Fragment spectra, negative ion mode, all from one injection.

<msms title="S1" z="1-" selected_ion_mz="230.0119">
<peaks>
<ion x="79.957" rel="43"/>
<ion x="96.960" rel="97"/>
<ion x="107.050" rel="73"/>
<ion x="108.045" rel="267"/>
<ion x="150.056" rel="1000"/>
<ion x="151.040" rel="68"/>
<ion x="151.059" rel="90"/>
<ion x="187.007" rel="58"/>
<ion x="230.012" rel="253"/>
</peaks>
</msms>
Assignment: Ion C8H8NO5S-, likely [M-H]- of C8H9NO5S; structure open. Observed at 287 s. Energy setting: 35.
Chance of each structure for C8H9NO5S [M-H]-: 10% (3-acetamidophenyl) hydrogen sulfate, CC(=O)Nc1cccc(OS(=O)(=O)O)c1 | 6% Captan SO3, O=C1N=C(OS(=O)(=O)O)C2CC=CCC12 | 5% NC(=O)Cc1cccc(OS(=O)(=O)O)c1 (in silico) | 79% something else

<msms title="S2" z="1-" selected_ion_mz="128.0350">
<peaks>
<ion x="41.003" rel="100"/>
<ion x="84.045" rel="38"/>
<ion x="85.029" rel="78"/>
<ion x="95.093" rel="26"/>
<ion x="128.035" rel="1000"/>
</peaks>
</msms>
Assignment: Ion formula C5H6NO3-; adduct and structure open. Observed at 288 s. Energy setting: 35.

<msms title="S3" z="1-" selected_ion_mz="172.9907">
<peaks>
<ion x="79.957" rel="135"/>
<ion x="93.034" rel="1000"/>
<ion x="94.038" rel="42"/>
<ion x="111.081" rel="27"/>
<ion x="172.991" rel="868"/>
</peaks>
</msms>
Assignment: [M-H]- of C6H6O4S: Phenylsulfate, O=S(=O)(O)Oc1ccccc1. Observed at 287 s. Energy setting: 35.
Chance of each structure for C6H6O4S [M-H]-: 94% Phenylsulfate, O=S(=O)(O)Oc1ccccc1 | 6% something else

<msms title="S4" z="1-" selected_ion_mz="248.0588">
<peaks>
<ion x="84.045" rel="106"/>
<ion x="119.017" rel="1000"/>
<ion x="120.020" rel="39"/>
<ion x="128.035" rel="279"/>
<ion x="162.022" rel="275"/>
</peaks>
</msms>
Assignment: Ion formula C9H14NO5S-; adduct and structure open. Likely class: Carboxylic acids and derivatives. Observed at 287 s. Energy setting: 35.

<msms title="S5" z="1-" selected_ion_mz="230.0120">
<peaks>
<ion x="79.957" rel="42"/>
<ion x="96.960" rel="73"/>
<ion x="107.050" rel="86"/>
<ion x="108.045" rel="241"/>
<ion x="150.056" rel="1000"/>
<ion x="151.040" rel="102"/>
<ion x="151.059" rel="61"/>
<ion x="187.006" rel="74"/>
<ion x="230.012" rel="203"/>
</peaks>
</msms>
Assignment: Ion C8H8NO5S-, likely [M-H]- of C8H9NO5S; structure open. Observed at 288 s. Energy setting: 35.
Chance of each structure for C8H9NO5S [M-H]-: 10% (3-acetamidophenyl) hydrogen sulfate, CC(=O)Nc1cccc(OS(=O)(=O)O)c1 | 6% Captan SO3, O=C1N=C(OS(=O)(=O)O)C2CC=CCC12 | 5% NC(=O)Cc1cccc(OS(=O)(=O)O)c1 (in silico) | 79% something else

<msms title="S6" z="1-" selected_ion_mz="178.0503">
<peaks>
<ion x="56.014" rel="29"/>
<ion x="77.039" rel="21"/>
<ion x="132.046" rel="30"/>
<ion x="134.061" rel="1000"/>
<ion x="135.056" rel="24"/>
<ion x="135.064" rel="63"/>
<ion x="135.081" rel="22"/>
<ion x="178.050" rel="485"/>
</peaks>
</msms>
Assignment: Ion formula C9H8NO3-; adduct and structure open. Observed at 288 s. Energy setting: 35.

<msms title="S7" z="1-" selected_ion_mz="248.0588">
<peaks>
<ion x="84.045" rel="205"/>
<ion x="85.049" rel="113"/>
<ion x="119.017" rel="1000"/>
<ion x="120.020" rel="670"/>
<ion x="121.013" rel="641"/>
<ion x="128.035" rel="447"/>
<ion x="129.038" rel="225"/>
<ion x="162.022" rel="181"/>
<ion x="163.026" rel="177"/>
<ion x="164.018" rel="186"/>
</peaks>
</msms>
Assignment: Ion C9H14NO5S-, likely [M-H]- of C9H15NO5S; structure open. Likely class: Carboxylic acids and derivatives. Observed at 288 s. Energy setting: 35.
Chance of each structure for C9H15NO5S [M-H]-: 10% CC(=O)NC(CSCC(C)C(=O)O)C(=O)O | 5% CC(=O)NC(CSCCCC(=O)O)C(=O)O (in silico) | 85% something else

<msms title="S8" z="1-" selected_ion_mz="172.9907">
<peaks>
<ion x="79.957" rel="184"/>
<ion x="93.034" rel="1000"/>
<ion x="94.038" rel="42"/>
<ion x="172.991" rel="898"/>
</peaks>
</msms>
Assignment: [M-H]- of C6H6O4S: Phenylsulfate, O=S(=O)(O)Oc1ccccc1. Likely class: Organic sulfuric acids and derivatives. Observed at 288 s. Energy setting: 35.
Chance of each structure for C6H6O4S [M-H]-: 94% Phenylsulfate, O=S(=O)(O)Oc1ccccc1 | 6% something else

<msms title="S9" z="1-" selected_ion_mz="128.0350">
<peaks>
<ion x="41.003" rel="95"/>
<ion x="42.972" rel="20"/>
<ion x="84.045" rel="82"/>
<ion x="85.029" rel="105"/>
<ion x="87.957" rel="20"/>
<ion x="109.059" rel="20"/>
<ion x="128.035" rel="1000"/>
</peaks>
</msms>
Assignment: Ion formula C5H6NO3-; adduct and structure open. Observed at 287 s. Energy setting: 35.

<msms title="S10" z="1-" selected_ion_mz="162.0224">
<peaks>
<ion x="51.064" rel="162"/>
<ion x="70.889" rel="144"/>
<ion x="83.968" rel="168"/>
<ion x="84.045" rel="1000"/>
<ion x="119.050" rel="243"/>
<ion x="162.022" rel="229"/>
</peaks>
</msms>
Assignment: Ion C5H8NO3S-, likely [M-H]- of C5H9NO3S; structure open. Likely class: Carboxylic acids and derivatives. Observed at 288 s. Energy setting: 35.
Chance of each structure for C5H9NO3S [M-H]-: 30% Tiopronin, CC(S)C(=O)NCC(=O)O | 5% N-acetyl-l-cysteine, CC(=O)NC(CS)C(=O)O | 65% something else

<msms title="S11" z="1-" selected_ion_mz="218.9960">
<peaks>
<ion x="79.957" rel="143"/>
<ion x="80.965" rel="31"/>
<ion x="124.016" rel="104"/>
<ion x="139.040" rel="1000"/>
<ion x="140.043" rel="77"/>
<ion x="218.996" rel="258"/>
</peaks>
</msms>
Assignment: Ion formula C7H7O6S-; adduct and structure open. Observed at 288 s. Energy setting: 35.

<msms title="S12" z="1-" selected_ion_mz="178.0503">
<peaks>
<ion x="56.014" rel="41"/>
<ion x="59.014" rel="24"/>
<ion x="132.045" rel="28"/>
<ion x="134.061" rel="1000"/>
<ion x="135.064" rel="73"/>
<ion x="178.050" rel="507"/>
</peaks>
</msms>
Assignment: Ion formula C9H8NO3-; adduct and structure open. Observed at 287 s. Energy setting: 35.

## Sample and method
Acquired on: Thermo Orbitrap Exploris 480
Study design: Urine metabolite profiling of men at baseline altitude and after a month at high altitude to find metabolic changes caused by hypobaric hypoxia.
Run type: pooled QC
Sample: material: Urine; chromatography: Reversed phase; ACQUITY UPLC HSS C18 (100 x 2.1mm,1.8um); sample source: Solvent Mixture
Title: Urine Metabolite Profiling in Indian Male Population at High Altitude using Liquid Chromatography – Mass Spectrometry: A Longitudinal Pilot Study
